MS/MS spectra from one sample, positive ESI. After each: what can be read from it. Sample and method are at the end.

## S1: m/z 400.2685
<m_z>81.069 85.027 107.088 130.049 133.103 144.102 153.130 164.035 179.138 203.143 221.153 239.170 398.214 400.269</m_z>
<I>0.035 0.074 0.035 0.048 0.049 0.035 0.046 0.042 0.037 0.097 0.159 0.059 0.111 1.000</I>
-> Fragments are those of a acylcarnitine. Mass fits CAR 14:2;O2, C21H37NO6, as [M+H]+. It comes off at 4.5 min.
Peaks:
- 81.069 C6H9+
- 85.027 C4H5O2+
- 130.049 C5H8NO3+
- 144.102 C7H14NO2+
- 203.143 C14H19O+
- 221.153 C14H21O2+
- 400.269 C21H38NO6+ (precursor)

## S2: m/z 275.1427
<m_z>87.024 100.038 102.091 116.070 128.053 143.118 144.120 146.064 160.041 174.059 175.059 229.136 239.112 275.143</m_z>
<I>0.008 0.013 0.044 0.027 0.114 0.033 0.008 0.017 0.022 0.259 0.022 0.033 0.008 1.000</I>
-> Ion formula probably C12H23N2O3S+. It comes off at 2.6 min.
Peaks:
- 102.091 C5H12NO+
- 116.070 C5H10NO2+
- 128.053 C6H10NS+
- 143.118 C7H15N2O+
- 146.064 C6H12NOS+
- 174.059 C7H12NO2S+
- 229.136 C11H21N2OS+ (CH2O2 lost)
- 275.143 C12H23N2O3S+ (precursor)

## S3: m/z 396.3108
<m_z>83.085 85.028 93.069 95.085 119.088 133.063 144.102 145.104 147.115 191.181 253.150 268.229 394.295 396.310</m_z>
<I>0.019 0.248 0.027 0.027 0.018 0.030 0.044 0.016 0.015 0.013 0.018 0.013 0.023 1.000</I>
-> Ion formula C23H42NO4+; adduct and structure open. Likely class: Fatty Acyls. It comes off at 6.9 min.
Peaks:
- 83.085 C6H11+
- 85.028 C4H5O2+
- 93.069 C7H9+
- 95.085 C7H11+
- 144.102 C7H14NO2+
- 268.229 C16H30NO2+
- 396.310 C23H42NO4+ (precursor)

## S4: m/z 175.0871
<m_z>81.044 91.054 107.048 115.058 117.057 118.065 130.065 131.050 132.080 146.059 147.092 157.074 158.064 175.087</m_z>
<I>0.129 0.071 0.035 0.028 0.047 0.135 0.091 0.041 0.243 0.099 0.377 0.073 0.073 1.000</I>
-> Ion formula C10H11N2O+; adduct and structure open. It comes off at 2.0 min.
Peaks:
- 81.044 C4H5N2+ (C6H6O lost)
- 91.054 C7H7+ (C3H4N2O lost)
- 107.048 C7H7O+ (C3H4N2 lost)
- 117.057 C8H7N+•
- 118.065 C8H8N+ (C2H3NO lost)
- 130.065 C9H8N+ (CH3NO lost)
- 131.050 C9H7O+ (CH4N2 lost)
- 132.080 C9H10N+ (HNCO lost)
- 146.059 C9H8NO+ (CH3N lost)
- 147.092 C9H11N2+ (CO lost)
- 175.087 C10H11N2O+ (precursor)

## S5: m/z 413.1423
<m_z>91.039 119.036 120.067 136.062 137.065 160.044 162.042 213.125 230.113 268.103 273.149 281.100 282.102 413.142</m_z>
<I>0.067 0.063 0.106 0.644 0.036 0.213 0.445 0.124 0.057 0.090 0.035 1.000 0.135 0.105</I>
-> Tentative: N6-Threonylcarbamoyladenosine (C15H20N6O8, [M+H]+), CC(O)C(NC(=O)Nc1ncnc2c1ncn2C1OC(CO)C(O)C1O)C(=O)O, or a close isomer. Compound class: Nucleosides, nucleotides, and analogues / Purine nucleosides. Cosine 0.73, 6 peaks. It comes off at 2.0 min.
Peaks:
- 136.062 C5H6N5+
- 162.042 C6H4N5O+
- 281.100 C10H13N6O4+
- 413.142 C15H21N6O8+ (precursor)

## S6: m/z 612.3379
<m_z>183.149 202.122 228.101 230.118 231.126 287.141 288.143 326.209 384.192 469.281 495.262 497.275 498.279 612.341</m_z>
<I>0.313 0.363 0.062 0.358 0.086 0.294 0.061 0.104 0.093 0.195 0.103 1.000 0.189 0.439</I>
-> Ion C32H46N5O7+, likely [M+H]+ of C32H45N5O7; structure open. It comes off at 4.5 min.
Peaks:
- 183.149 C10H19N2O+
- 230.118 C14H16NO2+
- 326.209 C16H28N3O4+
- 384.192 C21H26N3O4+
- 469.281 C26H37N4O4+
- 497.275 C27H37N4O5+
- 612.341 C32H46N5O7+ (precursor)

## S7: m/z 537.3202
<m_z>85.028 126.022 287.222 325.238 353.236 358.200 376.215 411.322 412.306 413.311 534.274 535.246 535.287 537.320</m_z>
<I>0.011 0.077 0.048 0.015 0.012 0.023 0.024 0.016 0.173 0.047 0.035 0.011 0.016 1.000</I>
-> Ion C25H49N2O8S+, likely [M+H]+ of C25H48N2O8S; structure open. Likely class: Fatty Acyls. It comes off at 4.8 min.
Candidates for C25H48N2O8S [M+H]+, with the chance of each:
- C[N+](C)(C)CC(CC(=O)[O-])OC(=O)CCCCCCCCCCCCCCC(=O)NCCS(=O)(=O)O (in silico) (19%)
- something else (81%)
Peaks:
- 85.028 C4H5O2+
- 126.022 C2H8NO3S+
- 287.222 C16H31O4+
- 325.238 C19H33O4+
- 353.236 C17H37O5S+
- 358.200 C18H30O7+•
- 376.215 C18H34NO5S+
- 411.322 C23H43N2O4+
- 412.306 C23H42NO5+
- 537.320 C25H49N2O8S+ (precursor)

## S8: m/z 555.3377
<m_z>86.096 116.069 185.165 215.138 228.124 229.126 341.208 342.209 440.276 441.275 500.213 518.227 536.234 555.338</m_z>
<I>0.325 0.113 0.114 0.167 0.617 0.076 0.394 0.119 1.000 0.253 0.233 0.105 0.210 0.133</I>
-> Ion C27H47N4O8+, likely [M+H]+ of C27H46N4O8; structure open. Likely class: Carboxylic acids and derivatives. It comes off at 4.6 min.
Peaks:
- 86.096 C5H12N+
- 185.165 C10H21N2O+
- 215.138 C10H19N2O3+
- 228.124 C11H18NO4+
- 341.208 C17H29N2O5+
- 440.276 C22H38N3O6+
- 441.275 C26H37N2O4+
- 555.338 C27H47N4O8+ (precursor)

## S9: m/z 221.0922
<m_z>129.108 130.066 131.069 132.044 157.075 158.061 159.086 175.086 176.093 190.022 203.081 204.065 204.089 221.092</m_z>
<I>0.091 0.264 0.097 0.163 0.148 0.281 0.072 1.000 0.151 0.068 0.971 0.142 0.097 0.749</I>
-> Ion C11H13N2O3+, likely [M+H]+ of C11H12N2O3; structure open. It comes off at 0.8 min.
Candidates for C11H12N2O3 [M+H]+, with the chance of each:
- Oxindolylalanine, NC(CC1C(=O)Nc2ccccc21)C(=O)O (38%)
- 2-amino-3-(3-hydroxyindol-3-yl)propanoic acid, NC(CC1(O)C=Nc2ccccc21)C(=O)O (6%)
- O=CC1CC2(O)c3ccccc3NC2(O)N1 (4%)
- something else (52%)
Peaks:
- 130.066 C9H8N+ (C2H5NO3 lost)
- 132.044 C8H6NO+ (C3H7NO2 lost)
- 157.075 C10H9N2+ (CH2O2 + H2O lost)
- 175.086 C10H11N2O+ (CH2O2 lost)
- 203.081 C11H11N2O2+ (H2O lost)
- 204.065 C11H10NO3+ (NH3 lost)
- 221.092 C11H13N2O3+ (precursor)

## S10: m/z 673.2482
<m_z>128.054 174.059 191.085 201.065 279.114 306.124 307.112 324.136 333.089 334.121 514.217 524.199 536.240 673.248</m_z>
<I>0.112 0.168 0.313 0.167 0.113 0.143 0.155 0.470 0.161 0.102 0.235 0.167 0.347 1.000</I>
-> No annotation. It comes off at 3.7 min.

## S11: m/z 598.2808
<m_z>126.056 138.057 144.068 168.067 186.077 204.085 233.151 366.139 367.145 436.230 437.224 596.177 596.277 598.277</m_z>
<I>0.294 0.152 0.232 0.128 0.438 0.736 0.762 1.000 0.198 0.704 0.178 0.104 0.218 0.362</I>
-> Ion C24H44N3O14+, likely [M+H]+ of C24H43N3O14; structure open. Likely class: Organooxygen compounds. It comes off at 1.5 min.
Candidates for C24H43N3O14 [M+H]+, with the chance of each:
- CCC(C)C(NC(=O)C(N)C(C)OC1OC(CO)C(O)C(OC2OC(CO)C(O)C(O)C2O)C1NC(C)=O)C(=O)O (in silico) (11%)
- CC(=O)NC1C(OC(C)C(N)C(=O)NC(CC(C)C)C(=O)O)OC(CO)C(O)C1OC1OC(CO)C(O)C(O)C1O (in silico) (4%)
- something else (85%)
Peaks:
- 126.056 C6H8NO2+
- 144.068 C9H8N2+•
- 186.077 C8H12NO4+
- 233.151 C13H19N3O+•
- 366.139 C14H24NO10+
- 436.230 C18H34N3O9+
- 598.277 C24H44N3O14+ (precursor)

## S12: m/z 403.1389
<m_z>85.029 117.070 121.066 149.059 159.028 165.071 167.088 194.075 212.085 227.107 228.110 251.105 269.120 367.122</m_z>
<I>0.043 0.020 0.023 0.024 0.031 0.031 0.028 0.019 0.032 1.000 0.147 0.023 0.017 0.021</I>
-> Ion C21H23O8+, likely [M+H]+ of C21H22O8; structure open. It comes off at 4.8 min.
Candidates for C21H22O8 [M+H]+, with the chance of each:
- COc1cc(C=Cc2ccccc2)cc(OC2OC(C(=O)O)C(O)C(O)C2O)c1 (in silico) (14%)
- something else (86%)
Peaks:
- 85.029 C4H5O2+
- 227.107 C15H15O2+

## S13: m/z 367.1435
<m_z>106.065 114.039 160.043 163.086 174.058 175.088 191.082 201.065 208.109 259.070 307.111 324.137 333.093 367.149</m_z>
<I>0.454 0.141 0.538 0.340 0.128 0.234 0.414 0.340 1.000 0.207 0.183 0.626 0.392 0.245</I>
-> Ion C16H23N4O4S+, likely [M+H]+ of C16H22N4O4S; structure open. It comes off at 2.2 min.
Peaks:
- 106.065 C7H8N+
- 160.043 C6H10NO2S+
- 163.086 C9H11N2O+
- 174.058 C7H12NO2S+
- 191.082 C10H11N2O2+
- 208.109 C10H14N3O2+
- 307.111 C15H19N2O3S+ (CH4N2O lost)
- 324.137 C15H22N3O3S+ (HNCO lost)

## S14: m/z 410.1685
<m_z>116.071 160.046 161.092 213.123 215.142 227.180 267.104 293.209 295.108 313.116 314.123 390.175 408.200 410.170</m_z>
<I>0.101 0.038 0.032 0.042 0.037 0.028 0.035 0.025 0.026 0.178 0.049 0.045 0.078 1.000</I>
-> Ion C20H25N3NaO5+, likely [M+Na]+ of C20H25N3O5; structure open. Likely class: Carboxylic acids and derivatives. This ion alone may not settle the call. It comes off at 3.1 min.
Peaks:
- 116.071 C5H10NO2+
- 161.092 C6H13N2O3+
- 213.123 C10H17N2O3+
- 215.142 C15H19O+
- 227.180 C17H23+
- 295.108 C17H15N2O3+
- 313.116 C15H18N2NaO4+ (C5H7NO lost)
- 314.123 C15H19N2NaO4+•
- 410.170 C20H25N3NaO5+ (precursor)

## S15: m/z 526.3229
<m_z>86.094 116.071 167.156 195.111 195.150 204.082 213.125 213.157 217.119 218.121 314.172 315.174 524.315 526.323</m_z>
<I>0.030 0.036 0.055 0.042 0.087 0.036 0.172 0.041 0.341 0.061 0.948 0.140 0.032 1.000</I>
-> Ion C25H44N5O7+, likely [M+H]+ of C25H43N5O7; structure open. Likely class: Polypeptides. It comes off at 2.3 min.
Candidates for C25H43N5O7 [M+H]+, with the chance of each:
- CCC(C)C(NC(=O)C(N)C(C)C)C(=O)N1CCCC1C(=O)N1CCCC1C(=O)NC(C(=O)O)C(C)O (in silico) (10%)
- CC(C)CC(NC(=O)C(N)C(C)C)C(=O)N1CCCC1C(=O)N1CCCC1C(=O)NC(C(=O)O)C(C)O (in silico) (7%)
- something else (83%)
Peaks:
- 195.150 C11H19N2O+
- 213.125 C13H15N3+•
- 217.119 C9H17N2O4+
- 314.172 C14H24N3O5+
- 526.323 C25H44N5O7+ (precursor)

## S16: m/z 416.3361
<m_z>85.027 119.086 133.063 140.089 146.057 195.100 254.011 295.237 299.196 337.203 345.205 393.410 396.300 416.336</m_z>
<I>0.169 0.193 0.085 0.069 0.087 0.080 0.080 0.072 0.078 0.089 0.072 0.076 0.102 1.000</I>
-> [M+H]+ of CAR 16:0;O, C23H45NO5 (rule-based lipid annotation). It comes off at 7.0 min.
Peaks:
- 119.086 C9H11+
- 416.336 C23H46NO5+ (precursor)

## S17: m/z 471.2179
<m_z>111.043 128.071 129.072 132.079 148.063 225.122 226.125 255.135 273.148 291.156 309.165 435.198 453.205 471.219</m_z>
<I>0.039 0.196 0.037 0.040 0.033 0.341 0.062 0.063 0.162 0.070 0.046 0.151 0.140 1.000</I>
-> Ion formula C18H35N2O12+; adduct and structure open. It comes off at 0.3 min.
Peaks:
- 111.043 C6H7O2+
- 128.071 C6H10NO2+
- 255.135 C12H19N2O4+
- 273.148 C17H21O3+
- 291.156 C12H23N2O6+
- 309.165 C12H25N2O7+
- 435.198 C18H31N2O10+ (2 H2O lost)
- 471.219 C18H35N2O12+ (precursor)

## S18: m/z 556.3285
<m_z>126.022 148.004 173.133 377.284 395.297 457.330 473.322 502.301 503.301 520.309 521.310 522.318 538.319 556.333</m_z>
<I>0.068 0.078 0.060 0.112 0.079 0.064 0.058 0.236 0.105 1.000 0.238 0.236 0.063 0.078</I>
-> Ion formula C29H50NO7S+; adduct and structure open. Likely class: Steroids and steroid derivatives. It comes off at 4.8 min.
Peaks:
- 126.022 C2H8NO3S+
- 173.133 C13H17+
- 377.284 C27H37O+
- 457.330 C29H45O4+ (H5NO3S lost)
- 502.301 C29H44NO4S+ (3 H2O lost)
- 520.309 C29H46NO5S+ (2 H2O lost)
- 538.319 C29H48NO6S+ (H2O lost)
- 556.333 C29H50NO7S+ (precursor)

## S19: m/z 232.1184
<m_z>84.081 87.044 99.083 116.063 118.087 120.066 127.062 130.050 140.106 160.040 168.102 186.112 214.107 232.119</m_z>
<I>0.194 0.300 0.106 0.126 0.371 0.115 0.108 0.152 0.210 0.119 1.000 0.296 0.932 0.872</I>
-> Ion formula C10H18NO5+; adduct and structure open. It comes off at 2.1 min.
Peaks:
- 84.081 C5H10N+
- 87.044 C4H7O2+
- 120.066 C4H10NO3+
- 130.050 C5H8NO3+
- 140.106 C8H14NO+ (C2H4O4 lost)
- 168.102 C9H14NO2+ (CH2O2 + H2O lost)
- 186.112 C9H16NO3+ (CH2O2 lost)
- 214.107 C10H16NO4+ (H2O lost)
- 232.119 C10H18NO5+ (precursor)

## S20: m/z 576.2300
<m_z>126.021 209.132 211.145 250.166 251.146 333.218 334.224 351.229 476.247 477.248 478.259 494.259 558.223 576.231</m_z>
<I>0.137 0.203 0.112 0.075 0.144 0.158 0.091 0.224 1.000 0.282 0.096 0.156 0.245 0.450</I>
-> Best formula C25H31F2N9O3S as [M+H]+; not identified further. It comes off at 3.2 min.
Peaks:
- 494.259 C25H30F2N9+ (H2O3S lost)
- 558.223 C25H30F2N9O2S+ (H2O lost)
- 576.231 C25H32F2N9O3S+ (precursor)

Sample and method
Organism: Mus musculus
Mass spectrometer: maXis
Preparation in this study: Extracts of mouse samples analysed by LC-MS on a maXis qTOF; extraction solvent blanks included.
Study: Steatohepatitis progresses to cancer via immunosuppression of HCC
Keywords: HCC, NAFLD, NASH
Accession: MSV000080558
